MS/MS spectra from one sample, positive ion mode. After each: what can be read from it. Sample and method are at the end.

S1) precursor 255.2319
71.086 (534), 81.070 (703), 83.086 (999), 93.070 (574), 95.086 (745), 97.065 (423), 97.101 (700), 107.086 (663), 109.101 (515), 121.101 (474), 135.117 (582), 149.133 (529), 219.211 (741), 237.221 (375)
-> Ion formula C16H31O2+; adduct and structure open. Likely class: Fatty Acyls. It comes off at 7.4 min.
Assigned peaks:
  237.221 C16H29O+ (loss of H2O)
  219.211 C16H27+ (loss of 2 H2O)
  109.101 C8H13+
  107.086 C8H11+
  97.101 C7H13+
  97.065 C6H9O+
  95.086 C7H11+
  93.070 C7H9+
  83.086 C6H11+
  81.070 C6H9+
  71.086 C5H11+

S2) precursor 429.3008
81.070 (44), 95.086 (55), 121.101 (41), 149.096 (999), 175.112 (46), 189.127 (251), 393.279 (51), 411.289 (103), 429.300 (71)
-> Ion formula C27H41O4+; adduct and structure open. It comes off at 7.4 min.
Assigned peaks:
  429.300 precursor
  411.289 C27H39O3+ (loss of H2O)
  393.279 C27H37O2+ (loss of 2 H2O)
  189.127 C13H17O+
  175.112 C12H15O+
  149.096 C10H13O+
  95.086 C7H11+
  81.070 C6H9+

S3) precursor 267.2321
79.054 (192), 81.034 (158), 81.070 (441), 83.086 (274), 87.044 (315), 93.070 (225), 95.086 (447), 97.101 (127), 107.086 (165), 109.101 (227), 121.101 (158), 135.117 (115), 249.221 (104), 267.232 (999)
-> Ion formula C17H31O2+; adduct and structure open. It comes off at 7.4 min.
Assigned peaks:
  267.232 precursor
  249.221 C17H29O+ (loss of H2O)
  109.101 C8H13+
  107.086 C8H11+
  97.101 C7H13+
  95.086 C7H11+
  93.070 C7H9+
  87.044 C4H7O2+
  83.086 C6H11+
  81.070 C6H9+
  81.034 C5H5O+
  79.054 C6H7+

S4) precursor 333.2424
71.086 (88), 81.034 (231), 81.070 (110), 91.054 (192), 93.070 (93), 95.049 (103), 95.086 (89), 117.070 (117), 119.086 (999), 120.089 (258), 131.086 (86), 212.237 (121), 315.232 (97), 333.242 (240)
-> Tentative composition C21H33O3+. It comes off at 7.4 min.
Assigned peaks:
  333.242 precursor
  315.232 C21H31O2+ (loss of H2O)
  131.086 C10H11+
  119.086 C9H11+
  117.070 C9H9+
  95.086 C7H11+
  95.049 C6H7O+
  93.070 C7H9+
  91.054 C7H7+
  81.070 C6H9+
  81.034 C5H5O+
  71.086 C5H11+

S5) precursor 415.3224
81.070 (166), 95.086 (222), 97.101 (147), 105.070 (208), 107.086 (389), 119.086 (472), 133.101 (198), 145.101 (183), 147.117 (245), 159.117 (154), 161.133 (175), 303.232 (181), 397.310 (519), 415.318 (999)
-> Ion formula C27H43O3+; adduct and structure open. Likely class: Steroids and steroid derivatives. It comes off at 7.4 min.
Assigned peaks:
  415.318 precursor
  397.310 C27H41O2+ (loss of H2O)
  303.232 C20H31O2+
  161.133 C12H17+
  159.117 C12H15+
  147.117 C11H15+
  145.101 C11H13+
  133.101 C10H13+
  119.086 C9H11+
  107.086 C8H11+
  105.070 C8H9+
  97.101 C7H13+
  95.086 C7H11+
  81.070 C6H9+

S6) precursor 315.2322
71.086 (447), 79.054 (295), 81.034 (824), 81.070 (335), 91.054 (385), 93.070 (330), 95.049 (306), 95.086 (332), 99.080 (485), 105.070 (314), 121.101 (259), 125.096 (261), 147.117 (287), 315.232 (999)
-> Ion formula C21H31O2+; adduct and structure open. It comes off at 7.4 min.
Assigned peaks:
  315.232 precursor
  147.117 C11H15+
  125.096 C8H13O+
  105.070 C8H9+
  99.080 C6H11O+
  95.086 C7H11+
  95.049 C6H7O+
  93.070 C7H9+
  91.054 C7H7+
  81.070 C6H9+
  81.034 C5H5O+
  79.054 C6H7+
  71.086 C5H11+

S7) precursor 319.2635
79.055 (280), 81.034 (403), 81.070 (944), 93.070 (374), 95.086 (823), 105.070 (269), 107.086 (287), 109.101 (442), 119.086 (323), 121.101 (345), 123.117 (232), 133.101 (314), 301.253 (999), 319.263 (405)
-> Ion formula C21H35O2+; adduct and structure open. It comes off at 7.5 min.
Assigned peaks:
  319.263 precursor
  301.253 C21H33O+ (loss of H2O)
  133.101 C10H13+
  123.117 C9H15+
  119.086 C9H11+
  109.101 C8H13+
  107.086 C8H11+
  105.070 C8H9+
  95.086 C7H11+
  93.070 C7H9+
  81.070 C6H9+
  81.034 C5H5O+
  79.055 C6H7+

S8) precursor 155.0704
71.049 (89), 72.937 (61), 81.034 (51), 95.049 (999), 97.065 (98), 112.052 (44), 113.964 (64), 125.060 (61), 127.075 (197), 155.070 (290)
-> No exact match. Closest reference: 3,4-Dimethoxy-5-hydroxybenzaldehyde, COc1cc(C=O)cc(O)c1OC ([M+H]+ 183.0652), shifted by -27.9949 (-CO). Formula C8H10O3, [M+H]+. The formula is firmer than the structure. It comes off at 7.5 min.
Assigned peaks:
  155.070 precursor
  127.075 C7H11O2+ (loss of CO)
  95.049 C6H7O+ (loss of C2H4O2)

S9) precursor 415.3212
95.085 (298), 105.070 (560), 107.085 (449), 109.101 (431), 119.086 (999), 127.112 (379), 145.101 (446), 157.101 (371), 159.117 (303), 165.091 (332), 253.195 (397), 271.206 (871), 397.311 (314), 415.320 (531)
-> Ion formula C27H43O3+; adduct and structure open. It comes off at 7.5 min.
Assigned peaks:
  415.320 precursor
  397.311 C27H41O2+ (loss of H2O)
  271.206 C19H27O+
  253.195 C19H25+
  165.091 C10H13O2+
  159.117 C12H15+
  157.101 C12H13+
  145.101 C11H13+
  127.112 C8H15O+
  119.086 C9H11+
  109.101 C8H13+
  107.085 C8H11+
  105.070 C8H9+
  95.085 C7H11+

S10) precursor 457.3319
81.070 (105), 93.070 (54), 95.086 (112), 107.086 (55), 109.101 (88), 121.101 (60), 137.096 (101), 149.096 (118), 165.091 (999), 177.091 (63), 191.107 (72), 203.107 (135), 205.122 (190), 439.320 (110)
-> Ion formula C29H45O4+; adduct and structure open. Likely class: Prenol lipids. It comes off at 7.5 min.
Assigned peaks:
  439.320 C29H43O3+ (loss of H2O)
  205.122 C13H17O2+
  203.107 C13H15O2+
  191.107 C12H15O2+
  177.091 C11H13O2+
  165.091 C10H13O2+
  149.096 C10H13O+
  137.096 C9H13O+
  109.101 C8H13+
  107.086 C8H11+
  95.086 C7H11+
  93.070 C7H9+
  81.070 C6H9+

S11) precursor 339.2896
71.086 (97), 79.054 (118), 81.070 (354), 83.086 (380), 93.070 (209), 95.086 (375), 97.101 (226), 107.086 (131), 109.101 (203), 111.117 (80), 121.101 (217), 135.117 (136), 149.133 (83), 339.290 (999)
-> C21H39O3+; most likely C21H40O4 as [M+H-H2O]+. No structure assigned. Likely class: Glycerolipids. It comes off at 7.5 min.
Assigned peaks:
  339.290 precursor
  149.133 C11H17+
  111.117 C8H15+
  109.101 C8H13+
  107.086 C8H11+
  97.101 C7H13+
  95.086 C7H11+
  93.070 C7H9+
  83.086 C6H11+
  81.070 C6H9+
  79.054 C6H7+
  71.086 C5H11+

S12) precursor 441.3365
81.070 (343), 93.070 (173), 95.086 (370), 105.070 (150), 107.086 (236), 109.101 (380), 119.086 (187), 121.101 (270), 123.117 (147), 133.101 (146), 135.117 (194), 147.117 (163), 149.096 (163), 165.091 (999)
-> Ion formula C29H45O3+; adduct and structure open. Likely class: Prenol lipids. It comes off at 7.5 min.
Assigned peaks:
  165.091 C10H13O2+
  149.096 C10H13O+
  147.117 C11H15+
  133.101 C10H13+
  123.117 C9H15+
  119.086 C9H11+
  109.101 C8H13+
  107.086 C8H11+
  105.070 C8H9+
  95.086 C7H11+
  93.070 C7H9+
  81.070 C6H9+

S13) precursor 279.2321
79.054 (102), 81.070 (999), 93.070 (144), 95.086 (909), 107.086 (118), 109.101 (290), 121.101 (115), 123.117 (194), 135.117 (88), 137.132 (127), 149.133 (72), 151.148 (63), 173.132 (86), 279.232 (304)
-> FA 18:3, C18H30O2, [M+H]+ (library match). The chain is known only by its carbons and double bonds. It comes off at 7.6 min.
Assigned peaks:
  279.232 precursor
  151.148 C11H19+
  149.133 C11H17+
  137.132 C10H17+
  123.117 C9H15+
  109.101 C8H13+
  107.086 C8H11+
  95.086 C7H11+
  93.070 C7H9+
  81.070 C6H9+
  79.054 C6H7+

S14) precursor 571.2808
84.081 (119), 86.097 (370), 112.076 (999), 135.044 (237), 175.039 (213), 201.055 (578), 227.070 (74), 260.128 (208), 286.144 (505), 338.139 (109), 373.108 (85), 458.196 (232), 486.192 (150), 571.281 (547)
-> Ion formula C34H39N2O6+; adduct and structure open. It comes off at 7.6 min.
Assigned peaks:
  571.281 precursor
  486.192 C29H28NO6+ (loss of C5H11N)
  458.196 C28H28NO5+
  373.108 C23H17O5+
  338.139 C20H20NO4+
  286.144 C17H20NO3+
  260.128 C15H18NO3+
  227.070 C14H11O3+
  201.055 C12H9O3+
  175.039 C10H7O3+
  135.044 C8H7O2+
  112.076 C6H10NO+
  86.097 C5H12N+
  84.081 C5H10N+

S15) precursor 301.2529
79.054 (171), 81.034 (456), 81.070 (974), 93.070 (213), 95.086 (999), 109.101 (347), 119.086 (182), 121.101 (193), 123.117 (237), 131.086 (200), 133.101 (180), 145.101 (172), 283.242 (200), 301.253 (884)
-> Ion formula C21H33O+; adduct and structure open. It comes off at 7.6 min.
Assigned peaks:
  301.253 precursor
  283.242 C21H31+ (loss of H2O)
  145.101 C11H13+
  133.101 C10H13+
  131.086 C10H11+
  123.117 C9H15+
  119.086 C9H11+
  109.101 C8H13+
  95.086 C7H11+
  93.070 C7H9+
  81.070 C6H9+
  81.034 C5H5O+
  79.054 C6H7+

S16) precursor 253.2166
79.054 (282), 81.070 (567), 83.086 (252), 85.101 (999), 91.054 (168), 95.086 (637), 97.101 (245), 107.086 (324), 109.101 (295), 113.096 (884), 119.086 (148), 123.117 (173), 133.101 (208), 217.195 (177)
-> Ion formula C16H29O2+; adduct and structure open. Likely class: Fatty Acyls. It comes off at 7.6 min.
Chance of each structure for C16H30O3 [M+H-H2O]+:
  10-keto palmitic acid, CCCCCCC(=O)CCCCCCCCC(=O)O, p=51%
  other, p=49%
Assigned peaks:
  217.195 C16H25+ (loss of 2 H2O)
  133.101 C10H13+
  123.117 C9H15+
  119.086 C9H11+
  113.096 C7H13O+
  109.101 C8H13+
  107.086 C8H11+
  97.101 C7H13+
  95.086 C7H11+
  91.054 C7H7+
  85.101 C6H13+
  83.086 C6H11+
  81.070 C6H9+
  79.054 C6H7+

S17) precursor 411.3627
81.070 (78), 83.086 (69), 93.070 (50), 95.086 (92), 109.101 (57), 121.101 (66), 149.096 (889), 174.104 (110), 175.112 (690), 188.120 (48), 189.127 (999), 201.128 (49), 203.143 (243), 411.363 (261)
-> Ion formula C29H47O+; adduct and structure open. It comes off at 7.6 min.
Assigned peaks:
  411.363 precursor
  203.143 C14H19O+
  201.128 C14H17O+
  189.127 C13H17O+
  175.112 C12H15O+
  174.104 C12H14O+•
  149.096 C10H13O+
  109.101 C8H13+
  95.086 C7H11+
  93.070 C7H9+
  83.086 C6H11+
  81.070 C6H9+

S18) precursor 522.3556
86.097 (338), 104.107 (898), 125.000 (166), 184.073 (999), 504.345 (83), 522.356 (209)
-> Lipid: LPC 18:1 (C26H52NO7P, [M+H]+). Double-bond position and branching are not determined. It comes off at 7.7 min.
Assigned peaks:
  522.356 precursor
  504.345 C26H51NO6P+ (loss of H2O)
  184.073 C5H15NO4P+
  125.000 C2H6O4P+
  104.107 C5H14NO+
  86.097 C5H12N+

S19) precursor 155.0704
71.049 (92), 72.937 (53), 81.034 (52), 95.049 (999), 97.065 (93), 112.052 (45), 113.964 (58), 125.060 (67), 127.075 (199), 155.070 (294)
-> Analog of 3,4-Dimethoxy-5-hydroxybenzaldehyde (COc1cc(C=O)cc(O)c1OC); mass difference -27.9949, -CO. Ion C8H11O3+, neutral C8H10O3. Treat the relationship as a lead only. It comes off at 7.7 min.
Assigned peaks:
  155.070 precursor
  127.075 C7H11O2+ (loss of CO)
  95.049 C6H7O+ (loss of C2H4O2)

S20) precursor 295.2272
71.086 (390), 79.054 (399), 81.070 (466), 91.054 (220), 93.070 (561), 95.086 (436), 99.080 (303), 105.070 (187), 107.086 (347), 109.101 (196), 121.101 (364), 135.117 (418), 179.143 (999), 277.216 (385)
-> Ion formula C18H31O3+; adduct and structure open. It comes off at 7.8 min.
Assigned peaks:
  277.216 C18H29O2+ (loss of H2O)
  179.143 C12H19O+
  109.101 C8H13+
  107.086 C8H11+
  105.070 C8H9+
  99.080 C6H11O+
  95.086 C7H11+
  93.070 C7H9+
  91.054 C7H7+
  81.070 C6H9+
  79.054 C6H7+
  71.086 C5H11+

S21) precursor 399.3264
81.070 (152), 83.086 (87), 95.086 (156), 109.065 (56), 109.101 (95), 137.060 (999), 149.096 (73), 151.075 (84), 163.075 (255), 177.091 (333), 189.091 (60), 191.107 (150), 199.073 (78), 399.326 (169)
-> Ion formula C27H43O2+; adduct and structure open. It comes off at 7.8 min.
Assigned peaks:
  399.326 precursor
  191.107 C12H15O2+
  189.091 C12H13O2+
  177.091 C11H13O2+
  163.075 C10H11O2+
  151.075 C9H11O2+
  149.096 C10H13O+
  137.060 C8H9O2+
  109.101 C8H13+
  109.065 C7H9O+
  95.086 C7H11+
  83.086 C6H11+
  81.070 C6H9+

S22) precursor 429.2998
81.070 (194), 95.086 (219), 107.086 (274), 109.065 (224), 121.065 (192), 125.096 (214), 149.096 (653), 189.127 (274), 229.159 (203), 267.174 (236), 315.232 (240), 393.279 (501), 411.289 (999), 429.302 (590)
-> C27H41O4+; most likely C27H40O4 as [M+H]+. No structure assigned. It comes off at 7.8 min.
Assigned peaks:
  429.302 precursor
  411.289 C27H39O3+ (loss of H2O)
  393.279 C27H37O2+ (loss of 2 H2O)
  315.232 C21H31O2+
  267.174 C19H23O+
  229.159 C16H21O+
  189.127 C13H17O+
  149.096 C10H13O+
  125.096 C8H13O+
  121.065 C8H9O+
  109.065 C7H9O+
  107.086 C8H11+
  95.086 C7H11+
  81.070 C6H9+

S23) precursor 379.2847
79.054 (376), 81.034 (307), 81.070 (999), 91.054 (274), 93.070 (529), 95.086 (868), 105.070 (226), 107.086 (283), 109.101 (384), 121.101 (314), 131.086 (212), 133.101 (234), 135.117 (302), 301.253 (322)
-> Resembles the [M+H]+ spectrum of MG 18:3 (m/z 353.2686); the precursor differs by +C2H2. Likely C23H38O4, observed as [M+H]+. Likely change: C2H2 more (two carbons and a double bond). Treat the relationship as a lead only. It comes off at 7.8 min.
Assigned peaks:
  133.101 C10H13+
  131.086 C10H11+
  109.101 C8H13+
  107.086 C8H11+
  105.070 C8H9+
  95.086 C7H11+
  93.070 C7H9+
  91.054 C7H7+
  81.070 C6H9+
  79.054 C6H7+

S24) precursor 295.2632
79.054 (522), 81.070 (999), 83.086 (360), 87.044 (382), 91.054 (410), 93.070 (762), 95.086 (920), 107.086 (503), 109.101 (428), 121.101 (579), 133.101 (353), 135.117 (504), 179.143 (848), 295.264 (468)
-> Ion formula C19H35O2+; adduct and structure open. It comes off at 7.8 min.
Assigned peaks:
  295.264 precursor
  179.143 C12H19O+
  133.101 C10H13+
  109.101 C8H13+
  107.086 C8H11+
  95.086 C7H11+
  93.070 C7H9+
  91.054 C7H7+
  87.044 C4H7O2+
  83.086 C6H11+
  81.070 C6H9+
  79.054 C6H7+

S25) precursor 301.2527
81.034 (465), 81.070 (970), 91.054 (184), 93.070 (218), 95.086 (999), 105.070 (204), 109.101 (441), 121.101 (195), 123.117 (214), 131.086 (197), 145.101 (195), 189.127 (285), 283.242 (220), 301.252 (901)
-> Ion formula C21H33O+; adduct and structure open. Possibly an in-source product of S23. It comes off at 7.8 min.
Assigned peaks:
  301.252 precursor
  283.242 C21H31+ (loss of H2O)
  189.127 C13H17O+
  145.101 C11H13+
  131.086 C10H11+
  123.117 C9H15+
  109.101 C8H13+
  105.070 C8H9+
  95.086 C7H11+
  93.070 C7H9+
  91.054 C7H7+
  81.070 C6H9+
  81.034 C5H5O+

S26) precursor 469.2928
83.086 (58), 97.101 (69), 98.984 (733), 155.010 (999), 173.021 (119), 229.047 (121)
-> [M+H]+ of LPG O-16:1, C22H45O8P. It comes off at 7.9 min.
Assigned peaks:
  229.047 C6H14O7P+
  173.021 C3H10O6P+
  155.010 C3H8O5P+
  98.984 H4O4P+
  97.101 C7H13+
  83.086 C6H11+

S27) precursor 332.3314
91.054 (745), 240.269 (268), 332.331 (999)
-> [M]+ of C23H42N: Benzyl-dimethyl-tetradecylammonium, CCCCCCCCCCCCCC[N+](C)(C)Cc1ccccc1, or an isomer much like it. Likely class: Benzene and substituted derivatives. It comes off at 7.9 min.
Chance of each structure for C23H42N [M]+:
  Benzyl-dimethyl-tetradecylammonium, CCCCCCCCCCCCCC[N+](C)(C)Cc1ccccc1, p=99%
  other, p=1%
Assigned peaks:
  332.331 precursor
  240.269 C16H34N+ (loss of C7H8)
  91.054 C7H7+

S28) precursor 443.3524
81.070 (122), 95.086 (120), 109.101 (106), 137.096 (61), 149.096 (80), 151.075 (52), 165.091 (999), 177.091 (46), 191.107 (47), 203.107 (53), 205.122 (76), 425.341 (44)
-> Ion formula C29H47O3+; adduct and structure open. Likely class: Prenol lipids. It comes off at 7.9 min.
Assigned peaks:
  425.341 C29H45O2+ (loss of H2O)
  205.122 C13H17O2+
  203.107 C13H15O2+
  191.107 C12H15O2+
  177.091 C11H13O2+
  165.091 C10H13O2+
  151.075 C9H11O2+
  149.096 C10H13O+
  137.096 C9H13O+
  109.101 C8H13+
  95.086 C7H11+
  81.070 C6H9+

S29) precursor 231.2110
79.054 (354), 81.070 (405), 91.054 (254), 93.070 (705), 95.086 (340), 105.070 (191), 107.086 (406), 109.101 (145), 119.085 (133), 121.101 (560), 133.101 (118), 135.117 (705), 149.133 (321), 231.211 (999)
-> Ion formula C17H27+; adduct and structure open. It comes off at 7.9 min.
Chance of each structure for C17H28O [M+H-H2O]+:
  OC1(C2CCC3CCCCC3C2)C2CCCCC21, p=7%
  8-(cyclohepten-1-yl)spiro[4.5]decan-8-ol, OC1(C2=CCCCCC2)CCC2(CCCC2)CC1, p=5%
  di(cycloocten-1-yl)methanol, OC(C1=CCCCCCC1)C1=CCCCCCC1, p=4%
  other, p=84%
Assigned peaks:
  231.211 precursor
  149.133 C11H17+ (loss of C6H10)
  133.101 C10H13+ (loss of C7H14)
  119.085 C9H11+
  109.101 C8H13+
  107.086 C8H11+
  105.070 C8H9+
  95.086 C7H11+
  93.070 C7H9+
  91.054 C7H7+
  81.070 C6H9+
  79.054 C6H7+

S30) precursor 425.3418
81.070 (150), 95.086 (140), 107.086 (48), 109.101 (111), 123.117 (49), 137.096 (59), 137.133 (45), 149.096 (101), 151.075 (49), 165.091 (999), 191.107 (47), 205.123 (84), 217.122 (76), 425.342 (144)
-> C29H45O2+; most likely C29H44O2 as [M+H]+. No structure assigned. Likely class: Prenol lipids. It comes off at 8.0 min.
Chance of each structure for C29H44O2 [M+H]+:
  alpha-Tocotrienol, CC(C)=CCCC(C)=CCCC(C)=CCCC1(C)CCc2c(C)c(O)c(C)c(C)c2O1, p=55%
  C=CC(=C(C)CCC=C(C)CCCC(C)C)C1(C)CCc2c(C)c(O)c(C)c(C)c2O1, p=3%
  other, p=42%
Assigned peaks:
  425.342 precursor
  217.122 C14H17O2+
  205.123 C13H17O2+
  191.107 C12H15O2+
  165.091 C10H13O2+
  151.075 C9H11O2+
  149.096 C10H13O+
  137.133 C10H17+
  137.096 C9H13O+
  123.117 C9H15+
  109.101 C8H13+
  107.086 C8H11+
  95.086 C7H11+
  81.070 C6H9+

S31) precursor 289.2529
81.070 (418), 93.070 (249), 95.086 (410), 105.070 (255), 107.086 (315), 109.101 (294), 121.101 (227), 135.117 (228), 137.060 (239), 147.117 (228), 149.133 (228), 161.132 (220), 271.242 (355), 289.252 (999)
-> Ion formula C20H33O+; adduct and structure open. Likely class: Fatty Acyls. It comes off at 8.0 min.
Assigned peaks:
  289.252 precursor
  271.242 C20H31+ (loss of H2O)
  161.132 C12H17+
  149.133 C11H17+
  147.117 C11H15+
  109.101 C8H13+
  107.086 C8H11+
  105.070 C8H9+
  95.086 C7H11+
  93.070 C7H9+
  81.070 C6H9+

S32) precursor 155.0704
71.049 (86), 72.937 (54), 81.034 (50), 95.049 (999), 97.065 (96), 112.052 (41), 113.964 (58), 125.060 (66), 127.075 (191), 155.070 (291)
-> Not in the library, but it fragments like 3,4-Dimethoxy-5-hydroxybenzaldehyde (COc1cc(C=O)cc(O)c1OC) offset by -27.9949 = -CO. Formula C8H10O3, [M+H]+. The link is tentative. It comes off at 8.0 min.
Assigned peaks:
  155.070 precursor
  127.075 C7H11O2+ (loss of CO)
  95.049 C6H7O+ (loss of C2H4O2)

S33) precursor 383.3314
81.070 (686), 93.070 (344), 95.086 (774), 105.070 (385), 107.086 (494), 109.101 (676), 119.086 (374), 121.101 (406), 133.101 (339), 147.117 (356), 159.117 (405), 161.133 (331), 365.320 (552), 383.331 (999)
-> Ion formula C27H43O+; adduct and structure open. It comes off at 8.0 min.
Chance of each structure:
  7-dehydrodesmosterol, CC(C)=CCCC(C)C1CCC2C3=CC=C4CC(O)CCC4(C)C3CCC21C as [M+H]+, p=18%
  cholesta-5,24Z-dien-3beta,27-diol, CC(=CCCC(C)C1CCC2C3CC=C4CC(O)CCC4(C)C3CCC12C)CO as [M+H-H2O]+, p=4%
  other, p=78%
Assigned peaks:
  383.331 precursor
  365.320 C27H41+ (loss of H2O)
  161.133 C12H17+
  159.117 C12H15+
  147.117 C11H15+
  133.101 C10H13+
  119.086 C9H11+
  109.101 C8H13+
  107.086 C8H11+
  105.070 C8H9+
  95.086 C7H11+
  93.070 C7H9+
  81.070 C6H9+

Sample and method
Organisms in the study include: Homo sapiens, Solanum lycopersicum
Instrument: Q Exactive
Preparation in this study: Extraction in 70/30 MeOH/water, Oasis HLB SPE, resuspended with amitriptyline internal standard. UHPLC Kinetex C18 or C18 polar column, water/acetonitrile with formic acid, Q Exactive positive mode, data-dependent MS2.
Method: C18-polar chromatography, positive mode, Q Exactive
Extract: 70/30 methanol/water, SPE
Material: mixture of extracts
Group: mixture percent fecal 1_fecal 2_tomato_serum: 50_50_0_0
Title: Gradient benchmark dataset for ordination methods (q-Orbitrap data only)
